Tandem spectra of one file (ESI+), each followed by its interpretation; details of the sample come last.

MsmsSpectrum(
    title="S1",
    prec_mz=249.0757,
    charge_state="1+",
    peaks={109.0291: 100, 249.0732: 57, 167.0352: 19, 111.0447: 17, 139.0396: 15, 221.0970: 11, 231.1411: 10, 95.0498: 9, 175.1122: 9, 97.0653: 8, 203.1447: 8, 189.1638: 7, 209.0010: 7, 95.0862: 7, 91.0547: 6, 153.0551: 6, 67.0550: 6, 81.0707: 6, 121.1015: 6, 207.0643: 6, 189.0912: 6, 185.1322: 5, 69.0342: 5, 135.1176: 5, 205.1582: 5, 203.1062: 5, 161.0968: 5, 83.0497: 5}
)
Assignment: The ion is C13H13O5+. Confidence 0.96. RT = 11.9 min.
Peaks:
167.0352 C8H7O4+ (C5H6O lost)
161.0968 C11H13O+ (C2O4 lost)
153.0551 C8H9O3+ (C5H4O2 lost)
139.0396 C7H7O3+
111.0447 C6H7O2+
109.0291 C6H5O2+
97.0653 C6H9O+
95.0498 C6H7O+
91.0547 C7H7+
83.0497 C5H7O+
81.0707 C6H9+
69.0342 C4H5O+
67.0550 C5H7+

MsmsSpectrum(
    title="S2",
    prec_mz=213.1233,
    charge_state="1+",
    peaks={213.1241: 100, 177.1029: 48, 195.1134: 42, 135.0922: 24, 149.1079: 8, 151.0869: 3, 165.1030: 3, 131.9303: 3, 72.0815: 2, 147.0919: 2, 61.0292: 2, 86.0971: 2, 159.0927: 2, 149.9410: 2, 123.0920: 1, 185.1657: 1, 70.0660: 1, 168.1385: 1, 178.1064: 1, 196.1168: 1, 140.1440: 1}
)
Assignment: Likely formula C10H16N2O3 ([M+H]+, ion C10H17N2O3+). Confidence 0.99. RT = 11.9 min.
Peaks:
213.1241 C10H17N2O3+ precursor
195.1134 C10H15N2O2+ (H2O lost)
177.1029 C10H13N2O+ (2 H2O lost)
165.1030 C9H13N2O+ (CH4O2 lost)
151.0869 C8H11N2O+ (C2H6O2 lost)
149.1079 C9H13N2+ (CH2O2 + H2O lost)
147.0919 C9H11N2+ (CH6O3 lost)
135.0922 C8H11N2+ (C2H6O3 lost)
72.0815 C4H10N+
Candidates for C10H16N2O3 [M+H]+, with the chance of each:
Cc1cnc(C)c(CC(O)C(O)CO)n1 (in silico), p=0.08
4-(5,6-dimethylpyrazin-2-yl)butane-1,2,3-triol, Cc1ncc(CC(O)C(O)CO)nc1C, p=0.07
Cc1cnc(CC(O)C(O)CO)c(C)n1 (in silico), p=0.04
other, p=0.81

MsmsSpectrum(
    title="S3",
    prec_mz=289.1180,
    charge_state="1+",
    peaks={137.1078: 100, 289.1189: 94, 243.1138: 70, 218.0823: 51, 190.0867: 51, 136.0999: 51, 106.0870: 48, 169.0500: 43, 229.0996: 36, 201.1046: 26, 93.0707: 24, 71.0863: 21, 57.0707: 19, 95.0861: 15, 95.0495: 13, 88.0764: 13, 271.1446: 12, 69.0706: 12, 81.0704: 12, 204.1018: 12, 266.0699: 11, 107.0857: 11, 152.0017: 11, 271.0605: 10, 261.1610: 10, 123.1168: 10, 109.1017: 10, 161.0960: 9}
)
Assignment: Best formula C15H16N2O4 as [M+H]+; not identified further. RT = 12.0 min.
Peaks:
289.1189 C15H17N2O4+ precursor
243.1138 C14H15N2O2+ (CH2O2 lost)
218.0823 C12H12NO3+ (C3H5NO lost)
190.0867 C11H12NO2+ (C4H5NO2 lost)
169.0500 C8H9O4+
161.0960 C11H13O+
137.1078 C8H13N2+
136.0999 C8H12N2+•
109.1017 C8H13+
107.0857 C8H11+
95.0861 C7H11+
95.0495 C6H7O+
93.0707 C7H9+
88.0764 C4H10NO+
81.0704 C6H9+
71.0863 C5H11+
69.0706 C5H9+
57.0707 C4H9+

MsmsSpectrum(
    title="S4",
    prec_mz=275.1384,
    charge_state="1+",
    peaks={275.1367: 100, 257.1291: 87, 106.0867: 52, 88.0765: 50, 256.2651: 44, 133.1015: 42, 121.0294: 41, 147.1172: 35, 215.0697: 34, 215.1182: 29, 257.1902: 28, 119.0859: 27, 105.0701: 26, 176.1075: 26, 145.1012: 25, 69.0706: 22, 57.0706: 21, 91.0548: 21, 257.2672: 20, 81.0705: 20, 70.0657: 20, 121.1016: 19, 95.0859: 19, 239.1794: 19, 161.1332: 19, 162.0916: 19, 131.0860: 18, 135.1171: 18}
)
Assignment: C15H19N2O3+ fits the precursor and fragments; [M+H]+ of C15H18N2O3. Structure not assigned. RT = 12.0 min.
Peaks:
257.1291 C15H17N2O2+ (H2O lost)
215.1182 C13H15N2O+ (C2H4O2 lost)
176.1075 C11H14NO+ (C4H5NO2 lost)
162.0916 C10H12NO+
161.1332 C12H17+
147.1172 C11H15+
145.1012 C11H13+
135.1171 C10H15+
133.1015 C10H13+
131.0860 C10H11+
121.1016 C9H13+
121.0294 C7H5O2+
119.0859 C9H11+
106.0867 C4H12NO2+
105.0701 C8H9+
95.0859 C7H11+
91.0548 C7H7+
88.0765 C4H10NO+
81.0705 C6H9+
70.0657 C4H8N+
69.0706 C5H9+
57.0706 C4H9+

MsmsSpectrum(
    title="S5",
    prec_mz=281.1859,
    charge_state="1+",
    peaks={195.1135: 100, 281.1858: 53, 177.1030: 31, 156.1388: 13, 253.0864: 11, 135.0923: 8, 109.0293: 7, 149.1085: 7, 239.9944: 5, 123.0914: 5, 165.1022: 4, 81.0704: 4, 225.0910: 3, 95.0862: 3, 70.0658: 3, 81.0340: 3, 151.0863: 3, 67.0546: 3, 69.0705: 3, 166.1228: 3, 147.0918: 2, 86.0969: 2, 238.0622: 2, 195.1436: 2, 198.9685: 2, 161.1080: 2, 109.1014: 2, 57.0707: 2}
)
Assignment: The ion is C15H25N2O3+. Confidence 0.96. RT = 12.0 min.
Peaks:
281.1858 C15H25N2O3+ precursor
195.1135 C10H15N2O2+ (C5H10O lost)
177.1030 C10H13N2O+
156.1388 C9H18NO+
149.1085 C9H13N2+
135.0923 C8H11N2+
123.0914 C7H11N2+
109.0293 C6H5O2+

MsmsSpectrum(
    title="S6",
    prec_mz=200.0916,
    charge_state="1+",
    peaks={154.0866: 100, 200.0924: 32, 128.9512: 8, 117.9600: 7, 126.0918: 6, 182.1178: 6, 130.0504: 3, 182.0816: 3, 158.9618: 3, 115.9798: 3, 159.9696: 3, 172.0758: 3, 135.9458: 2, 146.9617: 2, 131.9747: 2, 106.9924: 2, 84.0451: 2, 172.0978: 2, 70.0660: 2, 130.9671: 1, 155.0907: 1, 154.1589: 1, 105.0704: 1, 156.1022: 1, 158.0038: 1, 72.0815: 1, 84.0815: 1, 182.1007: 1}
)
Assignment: The ion is C9H14NO4+. Confidence 0.99. RT = 12.1 min.
Peaks:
200.0924 C9H14NO4+ precursor
154.0866 C8H12NO2+ (CH2O2 lost)
126.0918 C7H12NO+ (C2H2O3 lost)

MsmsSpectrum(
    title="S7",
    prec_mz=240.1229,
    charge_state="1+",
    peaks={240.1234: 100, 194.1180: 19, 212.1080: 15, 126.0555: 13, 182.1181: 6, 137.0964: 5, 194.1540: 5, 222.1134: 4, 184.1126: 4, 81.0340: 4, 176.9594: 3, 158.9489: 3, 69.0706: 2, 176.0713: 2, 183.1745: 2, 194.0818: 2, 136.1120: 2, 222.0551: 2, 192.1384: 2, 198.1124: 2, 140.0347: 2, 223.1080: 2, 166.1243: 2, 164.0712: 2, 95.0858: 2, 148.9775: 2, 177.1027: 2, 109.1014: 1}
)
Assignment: The ion is C12H18NO4+. Confidence 0.96. RT = 12.1 min.
Peaks:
240.1234 C12H18NO4+ precursor
222.1134 C12H16NO3+ (H2O lost)
194.1180 C11H16NO2+ (CH2O2 lost)
194.0818 C10H12NO3+ (C2H6O lost)
182.1181 C10H16NO2+ (C2H2O2 lost)
176.0713 C10H10NO2+ (C2H8O2 lost)
166.1243 C10H16NO+ (C2H2O3 lost)
164.0712 C9H10NO2+ (C3H8O2 lost)
140.0347 C6H6NO3+
137.0964 C9H13O+
136.1120 C9H14N+
126.0555 C6H8NO2+
109.1014 C8H13+
95.0858 C7H11+
81.0340 C5H5O+
69.0706 C5H9+

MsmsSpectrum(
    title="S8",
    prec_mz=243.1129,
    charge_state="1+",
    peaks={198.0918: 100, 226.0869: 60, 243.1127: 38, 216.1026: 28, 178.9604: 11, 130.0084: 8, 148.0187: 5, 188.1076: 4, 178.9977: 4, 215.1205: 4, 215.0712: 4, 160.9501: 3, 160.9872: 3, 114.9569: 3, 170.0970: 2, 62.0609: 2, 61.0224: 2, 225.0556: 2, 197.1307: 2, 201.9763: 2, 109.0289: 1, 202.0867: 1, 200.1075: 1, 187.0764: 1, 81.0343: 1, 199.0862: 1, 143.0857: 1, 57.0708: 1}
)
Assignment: The ion is C14H15N2O2+. Confidence 0.99. RT = 12.2 min.
Peaks:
243.1127 C14H15N2O2+ precursor
226.0869 C14H12NO2+ (NH3 lost)
216.1026 C13H14NO2+ (HCN lost)
198.0918 C13H12NO+ (CH3NO lost)
188.1076 C12H14NO+ (C2HNO lost)

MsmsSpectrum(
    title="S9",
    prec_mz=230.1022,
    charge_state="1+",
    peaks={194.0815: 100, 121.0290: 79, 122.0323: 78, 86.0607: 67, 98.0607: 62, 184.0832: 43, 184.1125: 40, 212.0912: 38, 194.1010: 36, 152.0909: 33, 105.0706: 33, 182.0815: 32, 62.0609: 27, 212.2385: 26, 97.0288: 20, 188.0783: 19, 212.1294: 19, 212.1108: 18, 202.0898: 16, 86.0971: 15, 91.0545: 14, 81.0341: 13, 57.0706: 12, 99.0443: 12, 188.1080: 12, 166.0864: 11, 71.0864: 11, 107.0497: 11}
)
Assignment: The ion is C10H16NO5+. Confidence 0.99. RT = 12.2 min.
Peaks:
194.0815 C10H12NO3+ (2 H2O lost)
182.0815 C9H12NO3+ (CH4O2 lost)
166.0864 C9H12NO2+ (CH2O2 + H2O lost)
121.0290 C7H5O2+
107.0497 C7H7O+
105.0706 C8H9+
99.0443 C5H7O2+
98.0607 C5H8NO+
97.0288 C5H5O2+
91.0545 C7H7+
86.0971 C5H12N+
86.0607 C4H8NO+
81.0341 C5H5O+
71.0864 C5H11+
62.0609 C2H8NO+
57.0706 C4H9+

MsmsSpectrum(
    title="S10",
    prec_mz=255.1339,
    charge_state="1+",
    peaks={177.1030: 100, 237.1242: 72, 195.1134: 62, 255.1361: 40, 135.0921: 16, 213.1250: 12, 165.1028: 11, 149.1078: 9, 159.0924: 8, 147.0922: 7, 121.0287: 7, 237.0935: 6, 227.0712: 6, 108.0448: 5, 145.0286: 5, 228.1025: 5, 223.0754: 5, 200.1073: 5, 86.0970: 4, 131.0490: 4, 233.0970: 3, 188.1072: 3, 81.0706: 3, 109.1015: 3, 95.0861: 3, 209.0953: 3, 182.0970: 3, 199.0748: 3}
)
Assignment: Likely formula C12H18N2O4 ([M+H]+, ion C12H19N2O4+). Confidence 0.95. RT = 12.3 min.
Peaks:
255.1361 C12H19N2O4+ precursor
237.1242 C12H17N2O3+ (H2O lost)
213.1250 C10H17N2O3+ (C2H2O lost)
195.1134 C10H15N2O2+ (C2H4O2 lost)
177.1030 C10H13N2O+ (C2H6O3 lost)
165.1028 C9H13N2O+ (C3H6O3 lost)
159.0924 C10H11N2+ (C2H8O4 lost)
149.1078 C9H13N2+
147.0922 C9H11N2+
145.0286 C9H5O2+
135.0921 C8H11N2+
121.0287 C7H5O2+
108.0448 C6H6NO+
86.0970 C5H12N+

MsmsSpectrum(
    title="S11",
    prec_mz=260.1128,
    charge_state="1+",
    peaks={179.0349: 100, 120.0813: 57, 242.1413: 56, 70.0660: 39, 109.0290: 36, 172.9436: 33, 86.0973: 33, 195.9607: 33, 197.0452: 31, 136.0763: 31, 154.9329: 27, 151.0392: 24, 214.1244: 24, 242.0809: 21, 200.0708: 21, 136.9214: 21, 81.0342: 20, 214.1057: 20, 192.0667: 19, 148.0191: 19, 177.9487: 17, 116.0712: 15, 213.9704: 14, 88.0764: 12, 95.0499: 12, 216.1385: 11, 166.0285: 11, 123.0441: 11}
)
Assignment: The ion is C11H18NO6+. Confidence 0.92. RT = 12.3 min.
Peaks:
197.0452 C9H9O5+ (C2H9NO lost)
192.0667 C10H10NO3+ (CH8O3 lost)
179.0349 C9H7O4+ (C2H11NO2 lost)
151.0392 C8H7O3+
136.0763 C8H10NO+
123.0441 C7H7O2+
120.0813 C8H10N+
116.0712 C5H10NO2+
109.0290 C6H5O2+
95.0499 C6H7O+
88.0764 C4H10NO+
86.0973 C5H12N+
81.0342 C5H5O+
70.0660 C4H8N+

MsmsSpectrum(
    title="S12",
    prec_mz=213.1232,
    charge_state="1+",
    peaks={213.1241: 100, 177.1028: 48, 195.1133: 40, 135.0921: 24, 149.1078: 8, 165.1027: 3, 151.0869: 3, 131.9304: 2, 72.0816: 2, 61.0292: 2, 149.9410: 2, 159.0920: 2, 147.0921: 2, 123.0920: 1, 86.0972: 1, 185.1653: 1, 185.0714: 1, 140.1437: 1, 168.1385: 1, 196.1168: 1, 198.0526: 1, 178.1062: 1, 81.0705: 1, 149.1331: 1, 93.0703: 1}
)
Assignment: Likely formula C10H16N2O3 ([M+H]+, ion C10H17N2O3+). Class: Diazines. Confidence 0.99. RT = 12.3 min.
Peaks:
213.1241 C10H17N2O3+ precursor
195.1133 C10H15N2O2+ (H2O lost)
177.1028 C10H13N2O+ (2 H2O lost)
165.1027 C9H13N2O+ (CH4O2 lost)
151.0869 C8H11N2O+ (C2H6O2 lost)
149.1078 C9H13N2+ (CH2O2 + H2O lost)
135.0921 C8H11N2+ (C2H6O3 lost)
72.0816 C4H10N+
61.0292 C2H5O2+
Candidates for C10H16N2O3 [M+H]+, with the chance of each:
Cc1cnc(C)c(CC(O)C(O)CO)n1 (in silico), p=0.08
4-(5,6-dimethylpyrazin-2-yl)butane-1,2,3-triol, Cc1ncc(CC(O)C(O)CO)nc1C, p=0.07
Cc1cnc(CC(O)C(O)CO)c(C)n1 (in silico), p=0.04
other, p=0.81

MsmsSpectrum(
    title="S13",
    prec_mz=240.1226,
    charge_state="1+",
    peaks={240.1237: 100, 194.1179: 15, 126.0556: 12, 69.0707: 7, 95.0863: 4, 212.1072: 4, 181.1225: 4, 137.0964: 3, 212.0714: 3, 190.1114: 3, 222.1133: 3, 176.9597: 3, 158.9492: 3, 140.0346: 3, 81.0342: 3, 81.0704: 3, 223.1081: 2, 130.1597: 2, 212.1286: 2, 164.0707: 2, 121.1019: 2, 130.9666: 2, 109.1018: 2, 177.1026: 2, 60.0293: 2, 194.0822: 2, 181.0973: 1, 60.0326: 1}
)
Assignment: Likely formula C12H17NO4 ([M+H]+, ion C12H18NO4+). Confidence 0.84. RT = 12.5 min.
Peaks:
240.1237 C12H18NO4+ precursor
222.1133 C12H16NO3+ (H2O lost)
212.1286 C11H18NO3+ (CO lost)
194.1179 C11H16NO2+ (CH2O2 lost)
194.0822 C10H12NO3+ (C2H6O lost)
181.1225 C11H17O2+ (CHNO2 lost)
164.0707 C9H10NO2+ (C3H8O2 lost)
140.0346 C6H6NO3+
137.0964 C9H13O+
126.0556 C6H8NO2+
121.1019 C9H13+
109.1018 C8H13+
95.0863 C7H11+
81.0704 C6H9+
81.0342 C5H5O+
69.0707 C5H9+

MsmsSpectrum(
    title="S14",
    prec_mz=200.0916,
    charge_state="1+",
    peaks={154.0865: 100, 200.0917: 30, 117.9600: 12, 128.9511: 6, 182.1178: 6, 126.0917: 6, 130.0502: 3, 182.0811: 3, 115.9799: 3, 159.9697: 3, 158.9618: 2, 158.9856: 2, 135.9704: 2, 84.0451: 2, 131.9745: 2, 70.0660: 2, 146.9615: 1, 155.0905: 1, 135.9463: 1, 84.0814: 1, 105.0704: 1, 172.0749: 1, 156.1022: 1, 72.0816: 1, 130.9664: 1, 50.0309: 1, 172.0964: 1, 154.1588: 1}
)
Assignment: The ion is C9H14NO4+. Class: Carboxylic acids and derivatives. Confidence 0.99. RT = 12.6 min.
Peaks:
200.0917 C9H14NO4+ precursor
154.0865 C8H12NO2+ (CH2O2 lost)
126.0917 C7H12NO+ (C2H2O3 lost)

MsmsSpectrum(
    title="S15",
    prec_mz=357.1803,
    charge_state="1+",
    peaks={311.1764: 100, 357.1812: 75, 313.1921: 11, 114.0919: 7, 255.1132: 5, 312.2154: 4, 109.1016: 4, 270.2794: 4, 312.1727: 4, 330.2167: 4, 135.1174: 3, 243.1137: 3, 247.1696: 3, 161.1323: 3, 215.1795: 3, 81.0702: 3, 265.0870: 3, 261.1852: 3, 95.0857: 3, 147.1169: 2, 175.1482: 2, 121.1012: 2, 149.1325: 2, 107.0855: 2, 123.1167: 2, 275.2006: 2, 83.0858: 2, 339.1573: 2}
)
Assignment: Ion formula probably C20H25N2O4+. Confidence 0.52. RT = 12.6 min.
Peaks:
357.1812 C20H25N2O4+ precursor
313.1921 C19H25N2O2+ (CO2 lost)
311.1764 C19H23N2O2+ (CH2O2 lost)
255.1132 C15H15N2O2+
114.0919 C6H12NO+

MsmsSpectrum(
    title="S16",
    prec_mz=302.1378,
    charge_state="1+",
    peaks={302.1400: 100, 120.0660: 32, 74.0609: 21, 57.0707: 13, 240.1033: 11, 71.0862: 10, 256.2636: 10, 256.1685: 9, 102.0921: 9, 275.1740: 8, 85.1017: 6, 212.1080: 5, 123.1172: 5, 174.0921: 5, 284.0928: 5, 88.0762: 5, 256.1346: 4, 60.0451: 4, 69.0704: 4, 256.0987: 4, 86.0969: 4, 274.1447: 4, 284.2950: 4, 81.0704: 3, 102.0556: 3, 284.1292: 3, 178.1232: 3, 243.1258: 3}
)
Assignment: The ion is C17H20NO4+. Confidence 0.99. RT = 12.6 min.
Peaks:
302.1400 C17H20NO4+ precursor
284.1292 C17H18NO3+ (H2O lost)
274.1447 C16H20NO3+ (CO lost)
256.1346 C16H18NO2+ (CH2O2 lost)
256.0987 C15H14NO3+ (C2H6O lost)
243.1258 C15H17NO2+•
240.1033 C15H14NO2+ (C2H6O2 lost)
212.1080 C14H14NO+ (C3H6O3 lost)
178.1232 C11H16NO+
174.0921 C11H12NO+
123.1172 C9H15+
120.0660 C4H10NO3+
102.0921 C5H12NO+
102.0556 C4H8NO2+
88.0762 C4H10NO+
86.0969 C5H12N+
85.1017 C6H13+
81.0704 C6H9+
74.0609 C3H8NO+
71.0862 C5H11+
69.0704 C5H9+
60.0451 C2H6NO+
57.0707 C4H9+

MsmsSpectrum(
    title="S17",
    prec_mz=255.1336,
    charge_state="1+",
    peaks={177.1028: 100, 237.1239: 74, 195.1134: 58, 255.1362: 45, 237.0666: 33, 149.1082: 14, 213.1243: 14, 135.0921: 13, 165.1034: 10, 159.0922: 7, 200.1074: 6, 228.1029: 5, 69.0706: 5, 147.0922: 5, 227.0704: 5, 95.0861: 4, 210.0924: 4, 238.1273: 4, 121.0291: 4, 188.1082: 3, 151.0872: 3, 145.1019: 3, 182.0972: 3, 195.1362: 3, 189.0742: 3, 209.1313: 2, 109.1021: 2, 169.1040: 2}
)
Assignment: Likely formula C12H18N2O4 ([M+H]+, ion C12H19N2O4+). Confidence 0.94. RT = 12.7 min.
Peaks:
255.1362 C12H19N2O4+ precursor
237.1239 C12H17N2O3+ (H2O lost)
213.1243 C10H17N2O3+ (C2H2O lost)
195.1134 C10H15N2O2+ (C2H4O2 lost)
177.1028 C10H13N2O+ (C2H6O3 lost)
165.1034 C9H13N2O+ (C3H6O3 lost)
159.0922 C10H11N2+ (C2H8O4 lost)
149.1082 C9H13N2+
147.0922 C9H11N2+
135.0921 C8H11N2+
69.0706 C5H9+

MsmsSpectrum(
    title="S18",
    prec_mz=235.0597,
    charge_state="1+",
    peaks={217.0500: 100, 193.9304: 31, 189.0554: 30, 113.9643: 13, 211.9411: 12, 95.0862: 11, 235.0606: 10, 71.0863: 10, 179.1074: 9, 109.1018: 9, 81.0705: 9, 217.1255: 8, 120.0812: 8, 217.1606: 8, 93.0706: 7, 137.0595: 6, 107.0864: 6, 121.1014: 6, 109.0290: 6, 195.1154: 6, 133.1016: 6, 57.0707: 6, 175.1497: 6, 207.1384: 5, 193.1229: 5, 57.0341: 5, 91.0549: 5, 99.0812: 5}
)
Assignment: The ion is C12H11O5+. Confidence 0.97. RT = 12.7 min.
Peaks:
235.0606 C12H11O5+ precursor
217.0500 C12H9O4+ (H2O lost)
189.0554 C11H9O3+ (CH2O2 lost)
137.0595 C8H9O2+ (C4H2O3 lost)
109.0290 C6H5O2+
91.0549 C7H7+
57.0341 C3H5O+

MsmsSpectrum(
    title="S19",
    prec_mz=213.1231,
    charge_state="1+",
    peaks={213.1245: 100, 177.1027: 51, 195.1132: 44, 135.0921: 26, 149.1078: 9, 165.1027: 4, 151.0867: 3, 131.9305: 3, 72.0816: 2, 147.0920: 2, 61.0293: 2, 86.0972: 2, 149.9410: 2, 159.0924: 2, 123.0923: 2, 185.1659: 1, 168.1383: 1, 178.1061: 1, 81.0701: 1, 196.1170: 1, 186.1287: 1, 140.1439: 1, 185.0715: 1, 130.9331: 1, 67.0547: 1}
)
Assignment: Likely formula C10H16N2O3 ([M+H]+, ion C10H17N2O3+). Class: Diazines. Confidence 0.99. RT = 12.7 min.
Peaks:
213.1245 C10H17N2O3+ precursor
195.1132 C10H15N2O2+ (H2O lost)
177.1027 C10H13N2O+ (2 H2O lost)
165.1027 C9H13N2O+ (CH4O2 lost)
151.0867 C8H11N2O+ (C2H6O2 lost)
149.1078 C9H13N2+ (CH2O2 + H2O lost)
147.0920 C9H11N2+ (CH6O3 lost)
135.0921 C8H11N2+ (C2H6O3 lost)
72.0816 C4H10N+
61.0293 C2H5O2+
Candidates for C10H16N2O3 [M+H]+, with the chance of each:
Cc1cnc(C)c(CC(O)C(O)CO)n1 (in silico), p=0.08
4-(5,6-dimethylpyrazin-2-yl)butane-1,2,3-triol, Cc1ncc(CC(O)C(O)CO)nc1C, p=0.07
Cc1cnc(CC(O)C(O)CO)c(C)n1 (in silico), p=0.04
other, p=0.81

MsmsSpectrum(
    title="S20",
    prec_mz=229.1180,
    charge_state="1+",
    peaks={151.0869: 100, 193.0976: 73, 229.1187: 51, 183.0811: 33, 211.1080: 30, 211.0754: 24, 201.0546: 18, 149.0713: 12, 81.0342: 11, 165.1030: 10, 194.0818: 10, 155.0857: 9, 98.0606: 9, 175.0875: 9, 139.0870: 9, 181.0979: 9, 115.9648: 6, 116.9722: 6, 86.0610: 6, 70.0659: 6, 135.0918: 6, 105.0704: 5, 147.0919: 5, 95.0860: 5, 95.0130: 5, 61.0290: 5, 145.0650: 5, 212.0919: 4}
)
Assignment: Likely formula C10H16N2O4 ([M+H]+, ion C10H17N2O4+). Class: Diazines. Confidence 0.98. RT = 12.7 min.
Peaks:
229.1187 C10H17N2O4+ precursor
212.0919 C10H14NO4+ (NH3 lost)
211.1080 C10H15N2O3+ (H2O lost)
194.0818 C10H12NO3+ (H2O + NH3 lost)
193.0976 C10H13N2O2+ (2 H2O lost)
181.0979 C9H13N2O2+ (CH4O2 lost)
175.0875 C10H11N2O+ (3 H2O lost)
165.1030 C9H13N2O+ (CH2O2 + H2O lost)
151.0869 C8H11N2O+ (C2H6O3 lost)
149.0713 C8H9N2O+ (C2H8O3 lost)
147.0919 C9H11N2+ (CH6O4 lost)
139.0870 C7H11N2O+ (C3H6O3 lost)
135.0918 C8H11N2+ (C2H6O4 lost)
105.0704 C8H9+
98.0606 C5H8NO+
95.0860 C7H11+
95.0130 C5H3O2+
86.0610 C4H8NO+
81.0342 C5H5O+
70.0659 C4H8N+
61.0290 C2H5O2+

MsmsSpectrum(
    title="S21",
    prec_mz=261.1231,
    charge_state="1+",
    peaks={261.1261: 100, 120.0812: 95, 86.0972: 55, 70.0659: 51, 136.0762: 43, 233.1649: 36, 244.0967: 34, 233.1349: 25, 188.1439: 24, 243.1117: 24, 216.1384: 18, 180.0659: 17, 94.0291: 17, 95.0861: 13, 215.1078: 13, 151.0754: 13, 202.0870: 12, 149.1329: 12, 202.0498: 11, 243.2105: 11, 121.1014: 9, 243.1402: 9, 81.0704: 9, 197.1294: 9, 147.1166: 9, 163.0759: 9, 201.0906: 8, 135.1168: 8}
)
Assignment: The ion is C14H17N2O3+. Class: Carboxylic acids and derivatives. Confidence 1.00. RT = 12.7 min.
Peaks:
261.1261 C14H17N2O3+ precursor
202.0870 C12H12NO2+ (C2H5NO lost)
180.0659 C9H10NO3+ (C5H7N lost)
163.0759 C10H11O2+ (C4H6N2O lost)
151.0754 C9H11O2+
149.1329 C11H17+
147.1166 C11H15+
136.0762 C8H10NO+
135.1168 C10H15+
121.1014 C9H13+
120.0812 C8H10N+
95.0861 C7H11+
94.0291 C5H4NO+
86.0972 C5H12N+
81.0704 C6H9+
70.0659 C4H8N+

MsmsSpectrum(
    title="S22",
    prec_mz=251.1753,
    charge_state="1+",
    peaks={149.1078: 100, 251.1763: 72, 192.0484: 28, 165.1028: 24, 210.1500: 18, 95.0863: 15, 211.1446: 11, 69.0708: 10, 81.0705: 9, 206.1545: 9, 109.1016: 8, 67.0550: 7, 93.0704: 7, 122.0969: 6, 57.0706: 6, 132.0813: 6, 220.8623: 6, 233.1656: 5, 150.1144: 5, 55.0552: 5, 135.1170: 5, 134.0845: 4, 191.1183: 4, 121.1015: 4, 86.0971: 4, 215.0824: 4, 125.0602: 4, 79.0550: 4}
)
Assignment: The ion is C14H23N2O2+. Confidence 0.92. RT = 12.8 min.
Peaks:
251.1763 C14H23N2O2+ precursor
233.1656 C14H21N2O+ (H2O lost)
211.1446 C11H19N2O2+ (C3H4 lost)
210.1500 C12H20NO2+ (C2H3N lost)
206.1545 C13H20NO+ (CH3NO lost)
191.1183 C11H15N2O+ (C3H8O lost)
165.1028 C9H13N2O+ (C5H10O lost)
149.1078 C9H13N2+
135.1170 C10H15+
132.0813 C9H10N+
122.0969 C8H12N+
109.1016 C8H13+
95.0863 C7H11+
93.0704 C7H9+
81.0705 C6H9+
69.0708 C5H9+
67.0550 C5H7+
57.0706 C4H9+
55.0552 C4H7+

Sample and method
Source given for the study: cereal vinegar sediment (food)
Instrument: Q Exactive HF-X
Preparation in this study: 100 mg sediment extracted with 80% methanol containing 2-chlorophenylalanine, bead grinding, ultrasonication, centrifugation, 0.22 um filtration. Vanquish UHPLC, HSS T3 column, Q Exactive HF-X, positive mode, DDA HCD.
Material: cereal vinegar sediment
Method: positive mode, HSS T3, Q Exactive HF-X
Extract: 80% methanol
Study: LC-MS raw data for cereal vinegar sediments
